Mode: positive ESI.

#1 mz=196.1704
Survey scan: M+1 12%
81.0700:1[C6H9+] 84.0447:1[C4H6NO+] 95.0858:1[C7H11+] 149.1327:1[C11H17+ loss of CH5NO] 196.1703:100[precursor]
ID: The ion is C12H22NO+. (p = 0.99). Observed at 301 s. CE 30.

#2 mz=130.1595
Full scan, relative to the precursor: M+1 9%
74.0966:4[C4H12N+ loss of C4H8] 86.0966:2 88.1124:74[C5H14N+ loss of C3H6] 130.1596:100[precursor]
ID: The ion is C8H20N+. Likely class: Organonitrogen compounds. (p = 1.00). Observed at 301 s. CE 30.

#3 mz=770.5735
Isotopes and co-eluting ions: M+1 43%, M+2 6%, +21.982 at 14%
86.0967:10[C5H12N+] 125.0004:5[C2H6O4P+] 184.0740:100[C5H15NO4P+] 770.5710:6[precursor]
ID: C43H81NO8P+; most likely C43H80NO8P as [M+H]+. No structure assigned. Likely class: Glycerophospholipids. (p = 0.98). Observed at 301 s. CE 30.

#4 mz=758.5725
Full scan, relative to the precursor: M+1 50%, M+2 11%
86.0967:8[C5H12N+] 125.0004:4[C2H6O4P+] 184.0741:100[C5H15NO4P+] 758.5723:7[precursor]
ID: [M+H]+ of PC 34:2, C42H80NO8P. (p = 0.99). Observed at 302 s. CE 30.

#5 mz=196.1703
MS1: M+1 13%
81.0701:1[C6H9+] 84.0445:1[C4H6NO+] 95.0860:1[C7H11+] 196.1703:100[precursor]
ID: The ion is C12H22NO+. (p = 1.00). Observed at 303 s. CE 30.

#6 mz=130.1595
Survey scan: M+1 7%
74.0967:3 86.0968:3 88.1124:73[C5H14N+ loss of C3H6] 130.1596:100[precursor]
ID: The ion is C8H20N+. Likely class: Organonitrogen compounds. (p = 1.00). Observed at 304 s. CE 30.

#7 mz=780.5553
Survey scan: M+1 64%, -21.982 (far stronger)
81.0703:7[C6H9+] 83.0857:5[C6H11+] 86.0967:41[C5H12N+] 95.0858:8[C7H11+] 146.9823:98[C2H5NaO4P+] 184.0742:12 575.5063:21[C37H67O4+] 597.4871:58 721.4804:64[C39H71NaO8P+ loss of C3H9N] 780.5543:100[precursor]
ID: C42H80NNaO8P+; most likely C42H80NO8P as [M+Na]+. No structure assigned. Likely class: Glycerophospholipids. (p = 0.98). Observed at 304 s. CE 30.

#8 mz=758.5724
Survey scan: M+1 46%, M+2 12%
86.0967:9[C5H12N+] 125.0003:4[C2H6O4P+] 184.0740:100[C5H15NO4P+] 758.5729:7[precursor]
ID: [M+H]+ of PC 34:2, C42H80NO8P. (p = 0.99). Observed at 305 s. CE 30.

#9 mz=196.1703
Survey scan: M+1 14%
81.0702:1[C6H9+] 84.0447:1[C4H6NO+] 95.0857:1[C7H11+] 178.1594:1[C12H20N+ loss of H2O] 196.1703:100[precursor]
ID: The ion is C12H22NO+. (p = 0.99). Observed at 305 s. CE 30.

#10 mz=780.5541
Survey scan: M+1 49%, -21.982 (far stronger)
71.0858:5[C5H11+] 81.0702:9[C6H9+] 86.0967:38[C5H12N+] 95.0858:8[C7H11+] 109.1017:5[C8H13+] 146.9823:100[C2H5NaO4P+] 575.5052:22[C37H67O4+] 597.4875:64 721.4803:58[C39H71NaO8P+ loss of C3H9N] 780.5543:85[precursor]
ID: C42H80NNaO8P+; most likely C42H80NO8P as [M+Na]+. No structure assigned. Likely class: Glycerophospholipids. (p = 0.99). Observed at 306 s. CE 30.

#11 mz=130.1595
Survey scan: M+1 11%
74.0966:4[C4H12N+ loss of C4H8] 86.0965:2 88.1124:80[C5H14N+ loss of C3H6] 130.1595:100[precursor]
ID: The ion is C8H20N+. Likely class: Organonitrogen compounds. (p = 1.00). Observed at 307 s. CE 30.

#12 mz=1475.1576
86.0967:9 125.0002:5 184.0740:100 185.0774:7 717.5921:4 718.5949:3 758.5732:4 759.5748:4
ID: Not annotated. Observed at 307 s. CE 30.

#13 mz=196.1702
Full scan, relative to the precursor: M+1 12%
81.0702:1[C6H9+] 84.0448:1[C4H6NO+] 95.0858:1[C7H11+] 196.1703:100[precursor]
ID: The ion is C12H22NO+. (p = 1.00). Observed at 308 s. CE 30.

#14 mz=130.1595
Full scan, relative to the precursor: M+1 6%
74.0967:5[C4H12N+ loss of C4H8] 86.0968:3[C5H12N+ loss of C3H8] 88.1124:78[C5H14N+ loss of C3H6] 130.1595:100[precursor]
ID: The ion is C8H20N+. (p = 1.00). Observed at 309 s. CE 30.

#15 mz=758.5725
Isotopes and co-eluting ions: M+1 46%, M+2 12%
86.0967:9[C5H12N+] 125.0003:5[C2H6O4P+] 184.0740:100[C5H15NO4P+] 758.5717:6[precursor]
ID: [M+H]+ of PC 34:2, C42H80NO8P. (p = 0.99). Observed at 309 s. CE 30.

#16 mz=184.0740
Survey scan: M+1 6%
72.0809:1 86.0967:36[C5H12N+ loss of H3PO4] 113.1077:3 125.0003:23[C2H6O4P+ loss of C3H9N] 184.0741:100[precursor]
ID: The ion is C5H15NO4P+. (p = 1.00). Observed at 309 s. CE 30.

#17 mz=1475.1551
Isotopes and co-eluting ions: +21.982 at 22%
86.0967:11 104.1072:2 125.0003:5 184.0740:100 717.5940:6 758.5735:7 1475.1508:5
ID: No confident match or formula. Observed at 310 s. CE 30.

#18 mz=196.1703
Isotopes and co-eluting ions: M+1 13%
81.0702:1[C6H9+] 84.0446:1[C4H6NO+] 95.0858:1[C7H11+] 196.1703:100[precursor]
ID: The ion is C12H22NO+. (p = 1.00). Observed at 311 s. CE 30.

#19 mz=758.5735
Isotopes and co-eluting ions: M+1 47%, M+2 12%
86.0967:7[C5H12N+] 125.0003:4 184.0740:100[C5H15NO4P+] 758.5726:9[precursor]
ID: [M+H]+ of PC 34:2, C42H80NO8P. (p = 0.99). Observed at 311 s. CE 30.

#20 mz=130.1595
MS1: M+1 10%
74.0968:4[C4H12N+ loss of C4H8] 86.0966:3 88.1124:78[C5H14N+ loss of C3H6] 130.1595:100[precursor]
ID: The ion is C8H20N+. Likely class: Organonitrogen compounds. (p = 1.00). Observed at 312 s. CE 30.

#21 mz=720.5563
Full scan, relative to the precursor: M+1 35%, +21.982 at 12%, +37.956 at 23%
86.0967:9[C5H12N+] 125.0003:4[C2H6O4P+] 184.0741:100[C5H15NO4P+] 185.0774:2 720.5571:6[precursor]
ID: PC 31:0, C39H78NO8P, [M+H]+; phosphatidylcholine by its class-specific fragments. Observed at 312 s. CE 30.

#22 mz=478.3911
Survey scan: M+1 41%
71.0858:4[C5H11+] 88.1124:100[C5H14N+]
ID: The ion is C29H52NO4+. Likely class: Steroids and steroid derivatives. (p = 0.95). Observed at 313 s. CE 30.

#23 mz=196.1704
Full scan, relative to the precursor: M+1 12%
81.0701:1[C6H9+] 84.0447:1[C4H6NO+] 95.0858:1[C7H11+] 178.1597:1[C12H20N+ loss of H2O] 196.1704:100[precursor]
ID: The ion is C12H22NO+. (p = 0.99). Observed at 313 s. CE 30.

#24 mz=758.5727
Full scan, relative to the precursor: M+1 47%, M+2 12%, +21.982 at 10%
86.0967:9[C5H12N+] 125.0003:5[C2H6O4P+] 184.0740:100[C5H15NO4P+] 758.5713:5[precursor]
ID: [M+H]+ of PC 34:2, C42H80NO8P (rule-based lipid annotation). Only the total of carbons and double bonds is known. Observed at 314 s. CE 30.

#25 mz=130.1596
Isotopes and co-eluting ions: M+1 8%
74.0969:4[C4H12N+ loss of C4H8] 86.0966:2 88.1124:78[C5H14N+ loss of C3H6] 130.1596:100[precursor]
ID: The ion is C8H20N+. Likely class: Organonitrogen compounds. (p = 1.00). Observed at 314 s. CE 30.

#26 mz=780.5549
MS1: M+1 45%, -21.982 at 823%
71.0858:4[C5H11+] 81.0701:8[C6H9+] 86.0967:39[C5H12N+] 95.0859:8[C7H11+] 109.1015:5[C8H13+] 146.9823:90[C2H5NaO4P+] 575.5055:20[C37H67O4+] 597.4877:64 721.4803:67[C39H71NaO8P+ loss of C3H9N] 780.5547:100[precursor]
ID: C42H80NNaO8P+; most likely C42H80NO8P as [M+Na]+. No structure assigned. Likely class: Glycerophospholipids. (p = 0.99). Observed at 314 s. CE 30.

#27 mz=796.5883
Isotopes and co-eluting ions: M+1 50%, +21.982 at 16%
86.0967:12[C5H12N+] 125.0003:5[C2H6O4P+] 184.0741:100[C5H15NO4P+] 796.5904:6[precursor]
ID: Tentative composition C45H83NO8P+. Observed at 314 s. CE 30.

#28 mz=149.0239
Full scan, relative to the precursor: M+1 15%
93.0337:4[C6H5O+ loss of C2O2] 105.0338:2[C7H5O+ loss of CO2] 111.0444:1 121.0291:25[C7H5O2+ loss of CO] 121.0397:5 149.0239:100[precursor]
ID: The ion is C8H5O3+. Possibly formed in the source. (p = 1.00). Observed at 315 s. CE 30.

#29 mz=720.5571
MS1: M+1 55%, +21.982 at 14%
86.0967:8[C5H12N+] 125.0005:5[C2H6O4P+] 184.0741:100[C5H15NO4P+] 720.5560:5[precursor]
ID: The ion is C39H79NO8P+. Likely class: Glycerophospholipids. (p = 1.00). Observed at 315 s. CE 30.

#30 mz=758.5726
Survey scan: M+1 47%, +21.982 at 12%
86.0967:11[C5H12N+] 125.0004:5[C2H6O4P+] 184.0740:100[C5H15NO4P+] 758.5728:6[precursor]
ID: [M+H]+ of PC 34:2, C42H80NO8P. (p = 0.99). Observed at 316 s. CE 30.

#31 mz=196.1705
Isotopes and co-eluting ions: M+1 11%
81.0705:1[C6H9+] 84.0447:1[C4H6NO+] 95.0858:1[C7H11+] 196.1704:100[precursor]
ID: The ion is C12H22NO+. (p = 1.00). Observed at 316 s. CE 30.

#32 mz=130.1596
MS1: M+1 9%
74.0967:5[C4H12N+ loss of C4H8] 88.1124:77[C5H14N+ loss of C3H6] 130.1596:100[precursor]
ID: The ion is C8H20N+. Likely class: Organonitrogen compounds. (p = 1.00). Observed at 316 s. CE 30.

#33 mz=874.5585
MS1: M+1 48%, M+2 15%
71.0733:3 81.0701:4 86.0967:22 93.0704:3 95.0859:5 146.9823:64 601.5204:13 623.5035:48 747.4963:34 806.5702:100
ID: Not annotated. Observed at 317 s. CE 30.

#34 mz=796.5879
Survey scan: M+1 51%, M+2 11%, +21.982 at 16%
86.0967:11[C5H12N+] 125.0003:5[C2H6O4P+] 184.0741:100[C5H15NO4P+] 796.5895:6[precursor]
ID: Tentative composition C45H83NO8P+. Observed at 317 s. CE 30.

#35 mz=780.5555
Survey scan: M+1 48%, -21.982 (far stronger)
71.0734:5 81.0703:9[C6H9+] 86.0968:43[C5H12N+] 95.0858:9[C7H11+] 146.9824:99[C2H5NaO4P+] 184.0739:12 575.5062:22[C37H67O4+] 597.4872:73 721.4811:62[C39H71NaO8P+ loss of C3H9N] 780.5548:100[precursor]
ID: C42H80NNaO8P+; most likely C42H80NO8P as [M+Na]+. No structure assigned. Likely class: Glycerophospholipids. (p = 0.99). Observed at 317 s. CE 30.

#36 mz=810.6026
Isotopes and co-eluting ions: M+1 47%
86.0968:11[C5H12N+] 125.0003:5[C2H6O4P+] 184.0741:100[C5H15NO4P+] 185.0777:3 810.6008:7[precursor]
ID: PC 38:4, C46H84NO8P, [M+H]+; phosphatidylcholine by its class-specific fragments. Only the total of carbons and double bonds is known. Observed at 319 s. CE 30.

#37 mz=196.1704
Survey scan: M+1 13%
81.0701:1[C6H9+] 84.0445:1[C4H6NO+] 95.0859:1[C7H11+] 196.1704:100[precursor]
ID: The ion is C12H22NO+. (p = 1.00). Observed at 319 s. CE 30.

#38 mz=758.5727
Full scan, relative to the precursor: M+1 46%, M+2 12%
86.0967:8[C5H12N+] 125.0004:4[C2H6O4P+] 184.0741:100[C5H15NO4P+] 758.5731:7[precursor]
ID: [M+H]+ of PC 34:2, C42H80NO8P. (p = 0.97). Observed at 319 s. CE 30.

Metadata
Organism: Homo sapiens
Acquired on: Thermo Q Exactive Plus Orbitrap
This injection: time: time point 12; material: jejunum lumen supernatant; method: CSH, positive mode; factor: Time point 12
Title: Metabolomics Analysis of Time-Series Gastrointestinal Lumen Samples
